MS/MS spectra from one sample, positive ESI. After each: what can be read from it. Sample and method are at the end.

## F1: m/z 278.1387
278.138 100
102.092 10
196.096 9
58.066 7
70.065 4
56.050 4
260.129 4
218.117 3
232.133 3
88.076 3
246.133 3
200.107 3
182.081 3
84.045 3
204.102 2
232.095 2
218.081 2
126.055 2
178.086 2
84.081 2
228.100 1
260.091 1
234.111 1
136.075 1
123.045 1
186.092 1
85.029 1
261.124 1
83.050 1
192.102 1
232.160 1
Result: Composition C15H20NO4+; not identified further. Confidence 0.99. RT = 1.4 min.
Peak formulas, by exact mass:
- 278.138: precursor
- 260.129: C15H18NO3+
- 232.133: C14H18NO2+
- 204.102: C12H14NO2+
- 200.107: C13H14NO+
- 192.102: C11H14NO2+
- 186.092: C12H12NO+
- 182.081: C9H12NO3+
- 178.086: C10H12NO2+
- 136.075: C8H10NO+
- 126.055: C6H8NO2+
- 123.045: C7H7O2+
- 102.092: C5H12NO+
- 88.076: C4H10NO+
- 85.029: C4H5O2+
- 84.081: C5H10N+
- 84.045: C4H6NO+
- 83.050: C5H7O+
- 70.065: C4H8N+
- 58.066: C3H8N+
- 56.050: C3H6N+

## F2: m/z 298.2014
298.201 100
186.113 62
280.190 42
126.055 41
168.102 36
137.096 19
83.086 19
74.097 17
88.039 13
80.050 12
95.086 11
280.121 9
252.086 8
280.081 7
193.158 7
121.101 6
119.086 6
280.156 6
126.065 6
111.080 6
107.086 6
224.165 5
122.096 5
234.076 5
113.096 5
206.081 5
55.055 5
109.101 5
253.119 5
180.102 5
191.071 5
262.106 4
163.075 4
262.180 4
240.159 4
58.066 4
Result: Composition C16H28NO4+; not identified further. Confidence 1.00. RT = 1.4 min.
Peak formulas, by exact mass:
- 298.201: precursor
- 262.180: C16H24NO2+
- 240.159: C13H22NO3+
- 224.165: C13H22NO2+
- 186.113: C9H16NO3+
- 180.102: C10H14NO2+
- 168.102: C9H14NO2+
- 163.075: C10H11O2+
- 137.096: C9H13O+
- 126.055: C6H8NO2+
- 122.096: C8H12N+
- 121.101: C9H13+
- 119.086: C9H11+
- 113.096: C7H13O+
- 111.080: C7H11O+
- 109.101: C8H13+
- 107.086: C8H11+
- 95.086: C7H11+
- 88.039: C3H6NO2+
- 83.086: C6H11+
- 80.050: C5H6N+
- 74.097: C4H12N+
- 58.066: C3H8N+
- 55.055: C4H7+

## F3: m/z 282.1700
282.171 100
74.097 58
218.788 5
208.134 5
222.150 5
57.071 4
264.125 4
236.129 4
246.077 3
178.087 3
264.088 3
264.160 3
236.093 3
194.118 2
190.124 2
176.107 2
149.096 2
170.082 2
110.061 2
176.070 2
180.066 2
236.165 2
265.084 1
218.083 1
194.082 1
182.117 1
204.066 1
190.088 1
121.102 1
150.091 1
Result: C15H24NO4+; most likely C15H23NO4 as [M+H]+. No structure assigned. Confidence 0.77. RT = 1.4 min.
Peak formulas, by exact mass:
- 282.171: precursor
- 264.160: C15H22NO3+
- 236.129: C13H18NO3+
- 222.150: C13H20NO2+
- 208.134: C12H18NO2+
- 178.087: C10H12NO2+
- 74.097: C4H12N+
- 57.071: C4H9+

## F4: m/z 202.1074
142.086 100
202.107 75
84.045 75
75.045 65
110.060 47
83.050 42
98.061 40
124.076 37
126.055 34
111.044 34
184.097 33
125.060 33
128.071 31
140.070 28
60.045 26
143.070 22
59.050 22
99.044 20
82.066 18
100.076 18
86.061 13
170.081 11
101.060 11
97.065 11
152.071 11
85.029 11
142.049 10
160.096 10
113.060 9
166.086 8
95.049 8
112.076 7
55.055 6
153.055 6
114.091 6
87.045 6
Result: Composition C9H16NO4+; not identified further. Confidence 1.00. RT = 1.4 min.
Peak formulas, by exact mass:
- 202.107: precursor
- 184.097: C9H14NO3+
- 170.081: C8H12NO3+
- 166.086: C9H12NO2+
- 160.096: C7H14NO3+
- 153.055: C8H9O3+
- 152.071: C8H10NO2+
- 143.070: C7H11O3+
- 142.086: C7H12NO2+
- 142.049: C6H8NO3+
- 140.070: C7H10NO2+
- 128.071: C6H10NO2+
- 126.055: C6H8NO2+
- 125.060: C7H9O2+
- 124.076: C7H10NO+
- 114.091: C6H12NO+
- 113.060: C6H9O2+
- 112.076: C6H10NO+
- 111.044: C6H7O2+
- 110.060: C6H8NO+
- 101.060: C5H9O2+
- 100.076: C5H10NO+
- 99.044: C5H7O2+
- 98.061: C5H8NO+
- 97.065: C6H9O+
- 95.049: C6H7O+
- 87.045: C4H7O2+
- 86.061: C4H8NO+
- 85.029: C4H5O2+
- 84.045: C4H6NO+
- 83.050: C5H7O+
- 82.066: C5H8N+
- 75.045: C3H7O2+
- 60.045: C2H6NO+
- 59.050: C3H7O+
- 55.055: C4H7+

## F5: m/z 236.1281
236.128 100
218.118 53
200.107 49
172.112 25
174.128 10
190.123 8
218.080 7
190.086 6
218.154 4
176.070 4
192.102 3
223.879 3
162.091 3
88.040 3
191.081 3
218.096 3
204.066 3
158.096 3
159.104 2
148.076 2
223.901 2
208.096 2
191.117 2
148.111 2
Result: C13H18NO3+; most likely C13H17NO3 as [M+H]+. No structure assigned. Confidence 0.92. RT = 1.4 min.
Structure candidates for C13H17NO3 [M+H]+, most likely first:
- Virosine B, O=C1C=C2CC3C(O)CC2(O1)C1CCCCN31, p=0.08
- O=C1C=C2CC(O)C3CC2(O1)C1CCCCN31, p=0.04
- other, p=0.88
Peak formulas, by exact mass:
- 236.128: precursor
- 218.118: C13H16NO2+
- 200.107: C13H14NO+
- 192.102: C11H14NO2+
- 190.123: C12H16NO+
- 190.086: C11H12NO2+
- 176.070: C10H10NO2+
- 174.128: C12H16N+
- 172.112: C12H14N+
- 148.076: C9H10NO+
- 88.040: C3H6NO2+

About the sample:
Source given for the study: environmental samples
MS platform: Q Exactive
Study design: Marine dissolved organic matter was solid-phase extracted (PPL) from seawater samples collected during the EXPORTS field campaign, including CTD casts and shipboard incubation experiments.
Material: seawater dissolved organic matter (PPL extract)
Setting: CTD cast seawater
Method: LC-MS/MS positive mode, Q Exactive
Dataset: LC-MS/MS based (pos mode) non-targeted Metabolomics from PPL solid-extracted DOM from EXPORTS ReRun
